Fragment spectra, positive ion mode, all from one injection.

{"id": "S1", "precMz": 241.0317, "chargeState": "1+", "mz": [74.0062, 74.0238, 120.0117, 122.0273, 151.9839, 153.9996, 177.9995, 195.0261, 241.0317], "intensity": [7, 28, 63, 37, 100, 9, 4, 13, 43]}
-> Cystine, C6H12N2O4S2, [M+H]+, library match (level 2). SMILES NC(CSSCC(N)C(=O)O)C(=O)O A positional isomer or stereoisomer could give the same spectrum. Observed at 602 s. Collision energy 30.

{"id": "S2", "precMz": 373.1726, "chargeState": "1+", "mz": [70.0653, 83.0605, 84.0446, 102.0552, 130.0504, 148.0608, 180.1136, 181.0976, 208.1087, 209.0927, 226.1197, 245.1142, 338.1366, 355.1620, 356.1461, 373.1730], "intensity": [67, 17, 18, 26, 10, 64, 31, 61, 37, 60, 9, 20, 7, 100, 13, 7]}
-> Main product ions: 355.1620 C15H23N4O6+, 148.0608 C5H10NO4+, 70.0653 C4H8N+. C15H25N4O7+; most likely C15H24N4O7 as [M+H]+. No structure assigned. Observed at 542 s. Collision energy 30.
Chance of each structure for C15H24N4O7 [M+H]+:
  0.37 Gln-Pro-Glu, NC(=O)CCC(N)C(=O)N1CCCC1C(=O)NC(CCC(=O)O)C(=O)O
  0.63 something else

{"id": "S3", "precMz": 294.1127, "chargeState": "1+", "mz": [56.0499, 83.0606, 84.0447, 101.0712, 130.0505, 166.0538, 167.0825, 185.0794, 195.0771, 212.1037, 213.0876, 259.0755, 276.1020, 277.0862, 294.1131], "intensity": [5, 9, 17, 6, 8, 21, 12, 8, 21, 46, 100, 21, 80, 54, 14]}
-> Fragments: 276.1020 C10H18N3O4S+, 213.0876 C9H13N2O4+. C10H20N3O5S+; most likely C10H19N3O5S as [M+H]+. No structure assigned. Observed at 562 s. Collision energy 30.
Chance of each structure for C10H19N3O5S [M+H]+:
  0.18 CS(=O)CCC(NC(=O)C(N)CCC(N)=O)C(=O)O
  0.82 something else

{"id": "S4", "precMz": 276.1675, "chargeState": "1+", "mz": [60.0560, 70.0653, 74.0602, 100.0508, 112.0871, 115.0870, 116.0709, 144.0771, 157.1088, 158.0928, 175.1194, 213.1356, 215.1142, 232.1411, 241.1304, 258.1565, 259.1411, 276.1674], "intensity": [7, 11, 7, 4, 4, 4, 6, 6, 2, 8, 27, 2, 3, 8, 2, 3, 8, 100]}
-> Fragments: 259.1411 C10H19N4O4+, 175.1194 C6H15N4O2+, 158.0928 C6H12N3O2+, 116.0709 C5H10NO2+, 74.0602 C3H8NO+, 70.0653 C4H8N+. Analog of Valylarginine (CC(C)C(N)C(=O)NC(CCCN=C(N)N)C(=O)O); mass difference +1.9793, +O -CH2. Formula C10H21N5O4, [M+H]+. Treat the relationship as a lead only. Observed at 588 s. Collision energy 30.

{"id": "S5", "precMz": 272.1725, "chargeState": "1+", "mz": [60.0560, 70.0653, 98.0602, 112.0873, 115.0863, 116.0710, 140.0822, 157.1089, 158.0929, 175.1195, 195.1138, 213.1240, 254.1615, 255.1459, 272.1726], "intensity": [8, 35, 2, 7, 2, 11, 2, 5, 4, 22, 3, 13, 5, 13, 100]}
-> Characteristic ions: 70.0653 pyrrolinium (proline/pyrrolidine immonium). [M+H]+ of C11H21N5O3. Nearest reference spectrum Prolylarginine, N=C(N)NCCCC(NC(=O)C1CCCN1)C(=O)O; the fit is partial, so an isomer is as likely. Observed at 581 s. Collision energy 30.

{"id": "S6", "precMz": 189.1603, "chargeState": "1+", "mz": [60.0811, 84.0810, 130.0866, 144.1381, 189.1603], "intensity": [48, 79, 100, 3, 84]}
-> Fragment formulas: 130.0866 C6H12NO2+, 84.0810 C5H10N+. Composition C9H21N2O2+; not identified further. Likely class: Carboxylic acids and derivatives. Observed at 564 s. Collision energy 30.

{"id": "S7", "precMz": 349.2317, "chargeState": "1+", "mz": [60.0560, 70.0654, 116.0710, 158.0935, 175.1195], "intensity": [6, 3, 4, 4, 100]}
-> Composition C12H29N8O4+; not identified further. Observed at 576 s. Collision energy 30.

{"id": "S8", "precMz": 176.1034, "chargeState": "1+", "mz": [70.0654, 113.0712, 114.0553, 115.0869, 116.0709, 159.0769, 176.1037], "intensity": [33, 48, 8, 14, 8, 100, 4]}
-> Peaks explained: 159.0769 C6H11N2O3+, 113.0712 C5H9N2O+. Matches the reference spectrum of Citrulline. Formula C6H13N3O3, ion [M+H]+, structure NC(=O)NCCCC(N)C(=O)O. Isomers are not excluded. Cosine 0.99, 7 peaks. Observed at 539 s. Collision energy 30.

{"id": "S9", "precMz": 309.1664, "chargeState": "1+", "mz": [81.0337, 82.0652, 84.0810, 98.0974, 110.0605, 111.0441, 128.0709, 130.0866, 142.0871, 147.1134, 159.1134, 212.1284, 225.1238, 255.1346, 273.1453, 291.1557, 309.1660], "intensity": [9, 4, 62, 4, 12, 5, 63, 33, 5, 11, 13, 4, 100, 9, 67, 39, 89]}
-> The precursor loses H4O2 (two waters) to 273.1453. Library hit: fructosyl-lysine; C12H24N2O7; [M+H]+; NC(CCCCNCC(=O)C(O)C(O)C(O)CO)C(=O)O. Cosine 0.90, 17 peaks. Observed at 600 s. Collision energy 30.

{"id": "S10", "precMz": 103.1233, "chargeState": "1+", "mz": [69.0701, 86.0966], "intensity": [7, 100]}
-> C5H14N2, seen as [M+H]+; assigned to Cadaverine, NCCCCCN. Likely class: Organonitrogen compounds. Observed at 551 s. Collision energy 30.
Chance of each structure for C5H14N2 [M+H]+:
  0.91 Cadaverine, NCCCCCN
  0.09 something else

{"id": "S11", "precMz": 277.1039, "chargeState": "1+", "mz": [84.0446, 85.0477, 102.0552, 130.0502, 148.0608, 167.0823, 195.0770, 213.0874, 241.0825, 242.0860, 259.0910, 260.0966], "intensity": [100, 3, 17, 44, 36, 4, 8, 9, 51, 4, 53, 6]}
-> Main product ions: 241.0825 C10H13N2O5+, 148.0608 C5H10NO4+, 130.0502 C5H8NO3+, 84.0446 C4H6NO+. C10H17N2O7+; most likely C10H16N2O7 as [M+H]+. No structure assigned. Observed at 560 s. Collision energy 30.
Chance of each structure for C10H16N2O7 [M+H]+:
  0.19 Glu-glu, NC(CCC(=O)O)C(=O)NC(CCC(=O)O)C(=O)O
  0.04 .gamma.-Glutamyl-L-glutamic Acid, NC(CCC(=O)NC(CCC(=O)O)C(=O)O)C(=O)O
  0.77 something else

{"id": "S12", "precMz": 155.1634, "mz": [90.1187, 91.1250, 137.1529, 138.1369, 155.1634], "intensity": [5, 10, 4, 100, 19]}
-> Unknown. Observed at 579 s. Collision energy 30.

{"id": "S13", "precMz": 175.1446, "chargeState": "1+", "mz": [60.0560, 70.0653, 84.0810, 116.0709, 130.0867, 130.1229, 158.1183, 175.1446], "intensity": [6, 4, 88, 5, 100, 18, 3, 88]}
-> Peaks explained: 130.1229 C7H16NO+, 130.0867 C6H12NO2+, 84.0810 C5H10N+. C8H19N2O2+; most likely C8H18N2O2 as [M+H]+. No structure assigned. Likely class: Carboxylic acids and derivatives. Observed at 559 s. Collision energy 30.
Chance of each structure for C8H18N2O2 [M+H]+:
  0.38 N6,N6-Dimethyllysine, CN(C)CCCCC(N)C(=O)O
  0.05 2-amino-6-(ethylamino)hexanoic acid, CCNCCCCC(N)C(=O)O
  0.57 something else

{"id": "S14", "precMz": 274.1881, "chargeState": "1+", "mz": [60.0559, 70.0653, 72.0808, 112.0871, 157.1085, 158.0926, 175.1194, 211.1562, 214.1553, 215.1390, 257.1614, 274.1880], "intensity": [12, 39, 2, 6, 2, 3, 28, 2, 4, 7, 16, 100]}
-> Fragment formulas: 257.1614 C11H21N4O3+, 175.1194 C6H15N4O2+, 70.0653 C4H8N+. C11H24N5O3+; most likely C11H23N5O3 as [M+H]+. No structure assigned. Likely class: Carboxylic acids and derivatives. Observed at 556 s. Collision energy 30.
Chance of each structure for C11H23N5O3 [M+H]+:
  0.20 Arg-Val, CC(C)C(NC(=O)C(N)CCCNC(=N)N)C(=O)O
  0.80 something else

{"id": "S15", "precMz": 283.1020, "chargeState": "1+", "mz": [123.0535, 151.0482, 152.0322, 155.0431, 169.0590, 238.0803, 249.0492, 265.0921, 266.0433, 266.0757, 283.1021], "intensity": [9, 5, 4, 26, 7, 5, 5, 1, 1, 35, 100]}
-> Peaks explained: 266.0757 C9H13N3NaO5+, 169.0590 C5H10N2NaO3+, 155.0431 C4H8N2NaO3+, 123.0535 C4H8N2NaO+. Level 3: related to the [M+Na]+ ion of Glycyl-L-glutamine, N=C(O)CCC(N=C(O)CN)C(=O)O, with +C2H3NO (+57.0215 Da). Ion C9H16N4NaO5+, neutral C9H16N4O5. Treat the relationship as a lead only. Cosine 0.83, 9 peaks. Observed at 573 s. Collision energy 30.

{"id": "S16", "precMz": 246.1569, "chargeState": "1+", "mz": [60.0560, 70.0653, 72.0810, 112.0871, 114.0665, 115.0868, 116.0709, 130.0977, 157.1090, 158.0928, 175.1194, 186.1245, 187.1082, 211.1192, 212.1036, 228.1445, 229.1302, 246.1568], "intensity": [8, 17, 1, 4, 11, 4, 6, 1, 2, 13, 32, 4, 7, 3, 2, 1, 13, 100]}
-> Peaks explained: 175.1194 C6H15N4O2+, 158.0928 C6H12N3O2+, 70.0653 C4H8N+. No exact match. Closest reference: 2-(2-amino-5-carbamimidamidopentanamido)-3-methylpentanoic acid, CCC(C)C(NC(=O)C(N)CCCN=C(N)N)C(=O)O ([M+H]+ 288.2030), shifted by -42.0470 (-C3H6). Ion C9H20N5O3+, neutral C9H19N5O3. The formula is firmer than the structure. Observed at 583 s. Collision energy 30.

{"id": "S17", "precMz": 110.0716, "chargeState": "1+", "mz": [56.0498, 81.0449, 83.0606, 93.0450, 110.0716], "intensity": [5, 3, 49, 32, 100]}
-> Fragments: 93.0450 C5H5N2+, 83.0606 C4H7N2+, 81.0449 C4H5N2+, 56.0498 C3H6N+. Composition C5H8N3+; not identified further. Possibly formed in the source. Observed at 575 s. Collision energy 30.

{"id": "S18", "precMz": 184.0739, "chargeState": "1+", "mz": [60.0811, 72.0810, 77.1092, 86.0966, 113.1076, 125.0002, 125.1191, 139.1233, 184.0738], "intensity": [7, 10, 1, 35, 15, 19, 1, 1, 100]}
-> Fragments: 125.0002 C2H6O4P+, 86.0966 C5H12N+, 72.0810 C4H10N+. Composition C5H15NO4P+; not identified further. Observed at 580 s. Collision energy 30.

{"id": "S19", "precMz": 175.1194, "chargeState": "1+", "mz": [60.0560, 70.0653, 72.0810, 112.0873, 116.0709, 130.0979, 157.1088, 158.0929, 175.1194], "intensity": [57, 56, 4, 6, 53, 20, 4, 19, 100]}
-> Assigned ions: 158.0929 C6H12N3O2+, 130.0979 C5H12N3O+, 116.0709 C5H10NO2+, 112.0873 C5H10N3+, 72.0810 C4H10N+, 70.0653 C4H8N+. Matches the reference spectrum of Arginine. Formula C6H14N4O2, ion [M+H]+, structure N=C(N)NCCCC(N)C(=O)O. Stereochemistry is not determined. Observed at 577 s. Collision energy 30.

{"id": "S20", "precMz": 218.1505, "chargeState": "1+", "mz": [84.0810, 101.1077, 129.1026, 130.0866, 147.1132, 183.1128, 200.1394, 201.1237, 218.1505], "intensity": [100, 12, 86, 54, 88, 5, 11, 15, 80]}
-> Peaks explained: 201.1237 C9H17N2O3+, 147.1132 C6H15N2O2+, 130.0866 C6H12NO2+, 129.1026 C6H13N2O+, 101.1077 C5H13N2+, 84.0810 C5H10N+. Composition C9H20N3O3+; not identified further. Likely class: Carboxylic acids and derivatives. Observed at 588 s. Collision energy 30.

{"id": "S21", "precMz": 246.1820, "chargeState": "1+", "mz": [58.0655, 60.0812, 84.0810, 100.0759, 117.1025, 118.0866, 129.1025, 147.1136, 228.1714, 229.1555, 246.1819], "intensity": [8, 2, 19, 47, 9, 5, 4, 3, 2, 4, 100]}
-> Main product ions: 117.1025 C5H13N2O+, 100.0759 C5H10NO+, 84.0810 C5H10N+. Composition C11H24N3O3+; not identified further. Observed at 562 s. Collision energy 30.
Chance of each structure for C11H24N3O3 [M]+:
  0.22 C[N+](C)(C)CC(=O)NCCCCC(N)C(=O)O
  0.12 C[N+](C)(C)CC(=O)NC(CCCCN)C(=O)O (in silico)
  0.66 something else

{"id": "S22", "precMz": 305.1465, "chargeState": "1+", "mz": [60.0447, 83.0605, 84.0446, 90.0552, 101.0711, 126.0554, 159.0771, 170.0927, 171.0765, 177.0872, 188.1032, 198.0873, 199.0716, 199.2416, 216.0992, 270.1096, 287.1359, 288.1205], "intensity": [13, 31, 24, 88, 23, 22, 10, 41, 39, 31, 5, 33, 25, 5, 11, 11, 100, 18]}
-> Main product ions: 287.1359 C11H19N4O5+, 198.0873 C8H12N3O3+, 171.0765 C7H11N2O3+, 170.0927 C7H12N3O2+, 90.0552 C3H8NO2+, 83.0605 C4H7N2+. C11H21N4O6+; most likely C11H20N4O6 as [M+H]+. No structure assigned. Observed at 559 s. Collision energy 30.
Chance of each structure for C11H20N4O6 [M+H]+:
  0.44 Gln-Ser-Ala, CC(NC(=O)C(CO)NC(=O)C(N)CCC(N)=O)C(=O)O
  0.56 something else

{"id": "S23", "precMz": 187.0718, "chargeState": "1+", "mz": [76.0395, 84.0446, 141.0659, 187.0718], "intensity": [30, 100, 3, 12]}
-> Fragment formulas: 84.0446 C4H6NO+, 76.0395 C2H6NO2+. Composition C7H11N2O4+; not identified further. Observed at 558 s. Collision energy 30.

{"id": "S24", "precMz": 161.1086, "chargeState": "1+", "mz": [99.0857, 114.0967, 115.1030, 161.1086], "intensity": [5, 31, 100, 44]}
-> Unassigned. Observed at 583 s. Collision energy 30.

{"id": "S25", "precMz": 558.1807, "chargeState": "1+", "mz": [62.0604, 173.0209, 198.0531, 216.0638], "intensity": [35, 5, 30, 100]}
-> Not annotated. Observed at 539 s. Collision energy 30.

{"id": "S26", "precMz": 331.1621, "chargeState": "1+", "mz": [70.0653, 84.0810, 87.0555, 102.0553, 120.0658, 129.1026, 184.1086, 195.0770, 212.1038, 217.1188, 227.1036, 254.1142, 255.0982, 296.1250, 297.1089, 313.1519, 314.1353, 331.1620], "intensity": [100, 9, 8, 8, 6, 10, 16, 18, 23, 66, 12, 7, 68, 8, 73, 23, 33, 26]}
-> Composition C13H23N4O6+; not identified further. Observed at 538 s. Collision energy 30.

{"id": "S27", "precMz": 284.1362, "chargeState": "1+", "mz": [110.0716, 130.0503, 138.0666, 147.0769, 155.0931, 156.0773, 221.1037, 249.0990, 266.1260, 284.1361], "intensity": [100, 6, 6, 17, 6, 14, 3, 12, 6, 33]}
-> Fragment formulas: 249.0990 C11H13N4O3+, 156.0773 C6H10N3O2+, 147.0769 C5H11N2O3+, 110.0716 C5H8N3+. C11H18N5O4+; most likely C11H17N5O4 as [M+H]+. No structure assigned. Likely class: Carboxylic acids and derivatives. Observed at 586 s. Collision energy 30.
Chance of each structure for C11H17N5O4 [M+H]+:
  0.10 Histidylglutamine, NC(=O)CCC(NC(=O)C(N)Cc1c[nH]cn1)C(=O)O
  0.04 glutaminylhistidine, NC(=O)CCC(N)C(=O)NC(Cc1cnc[nH]1)C(=O)O
  0.86 something else

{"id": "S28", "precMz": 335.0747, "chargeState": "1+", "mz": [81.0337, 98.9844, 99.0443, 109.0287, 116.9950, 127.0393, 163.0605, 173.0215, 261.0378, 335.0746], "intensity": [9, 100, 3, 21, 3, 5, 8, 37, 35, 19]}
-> Peaks explained: 173.0215 C3H10O6P+, 98.9844 H4O4P+. C9H20O11P+; most likely C9H19O11P as [M+H]+. No structure assigned. Observed at 594 s. Collision energy 30.
Chance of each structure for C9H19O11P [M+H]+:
  0.39 Glycerylphosphoinositol, O=P(O)(OCC(O)CO)OC1C(O)C(O)C(O)C(O)C1O
  0.04 O=P(O)(OCC(O)CO)OC1OC(CO)C(O)C(O)C1O
  0.03 O=P(O)(OC(CO)CO)OC1C(O)C(O)C(O)C(O)C1O (in silico)
  0.54 something else

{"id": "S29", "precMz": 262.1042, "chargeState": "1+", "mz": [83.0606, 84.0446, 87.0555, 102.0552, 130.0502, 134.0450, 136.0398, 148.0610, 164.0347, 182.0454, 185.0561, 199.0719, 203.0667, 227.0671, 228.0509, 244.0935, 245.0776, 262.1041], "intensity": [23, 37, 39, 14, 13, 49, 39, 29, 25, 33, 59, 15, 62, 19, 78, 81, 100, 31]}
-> Main product ions: 245.0776 C9H13N2O6+, 244.0935 C9H14N3O5+. C9H16N3O6+; most likely C9H15N3O6 as [M+H]+. No structure assigned. Observed at 565 s. Collision energy 30.
Chance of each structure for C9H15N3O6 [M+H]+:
  0.22 Gln-Asp, NC(=O)CCC(N)C(=O)NC(CC(=O)O)C(=O)O
  0.16 Asn-Glu, NC(=O)CC(N)C(=O)NC(CCC(=O)O)C(=O)O
  0.08 aspartylglutamine, NC(=O)CCC(NC(=O)C(N)CC(=O)O)C(=O)O
  0.03 glu-asn, NC(=O)CC(NC(=O)C(N)CCC(=O)O)C(=O)O
  0.51 something else

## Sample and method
Species: Homo sapiens
Acquired on: Thermo Q Exactive Plus Orbitrap
Study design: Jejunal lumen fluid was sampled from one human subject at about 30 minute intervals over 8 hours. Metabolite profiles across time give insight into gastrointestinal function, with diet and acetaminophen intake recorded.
Run details: method: HILIC, positive mode; material: jejunum lumen supernatant; time: time point 17; factor: Time point 17
Study: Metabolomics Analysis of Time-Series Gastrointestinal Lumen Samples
